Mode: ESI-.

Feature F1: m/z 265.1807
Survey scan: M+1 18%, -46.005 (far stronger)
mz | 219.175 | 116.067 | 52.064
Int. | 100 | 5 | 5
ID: Ion formula C16H25O3-; adduct and structure open. Retention time: 181 s. Energy setting: 21.5.
Peaks:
  m/z 219.175 C15H23O- (CH2O2 lost)

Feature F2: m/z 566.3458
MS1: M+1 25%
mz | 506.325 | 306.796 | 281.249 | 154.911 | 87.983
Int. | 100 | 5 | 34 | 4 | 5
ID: Level 3: LPC 18:1 | C26H52NO7P | [M+HCOO]-. Retention time: 180 s. Energy setting: 21.5.
Peaks:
  m/z 281.249 C18H33O2-
  m/z 506.325 C25H49NO7P- (C2H4O2 lost)

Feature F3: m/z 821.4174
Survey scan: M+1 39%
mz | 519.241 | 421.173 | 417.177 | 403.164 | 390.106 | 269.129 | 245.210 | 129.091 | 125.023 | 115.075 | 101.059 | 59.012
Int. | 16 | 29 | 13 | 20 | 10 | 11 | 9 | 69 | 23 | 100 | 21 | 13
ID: No annotation. Retention time: 186 s. Energy setting: 21.5.

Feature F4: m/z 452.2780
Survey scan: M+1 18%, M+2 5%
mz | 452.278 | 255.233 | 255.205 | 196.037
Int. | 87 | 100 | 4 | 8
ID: lysophosphatidylethanolamine; LPE 16:0; C21H44NO7P; [M-H]-. Branching and the place of the chain on the backbone are not determined. Retention time: 176 s. Energy setting: 21.5.
Peaks:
  m/z 196.037 C5H11NO5P-
  m/z 255.233 C16H31O2-
  m/z 452.278 C21H43NO7P- (precursor)

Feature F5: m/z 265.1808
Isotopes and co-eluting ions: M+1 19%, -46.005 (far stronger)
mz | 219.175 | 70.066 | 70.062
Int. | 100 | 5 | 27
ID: Ion formula C16H25O3-; adduct and structure open. Retention time: 203 s. Energy setting: 21.5.
Peaks:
  m/z 219.175 C15H23O- (CH2O2 lost)

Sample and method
Organism or sample type: Solanum lycopersicum
MS platform: Thermo Q Exactive Plus Orbitrap
Preparation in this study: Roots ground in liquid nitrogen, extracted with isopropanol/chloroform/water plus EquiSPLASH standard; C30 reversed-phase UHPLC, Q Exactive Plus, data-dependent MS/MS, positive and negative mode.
Strain: Moneymaker
Method: C30 reversed phase, negative mode
Treatment: control (no waterlogging)
Material: roots
Extract: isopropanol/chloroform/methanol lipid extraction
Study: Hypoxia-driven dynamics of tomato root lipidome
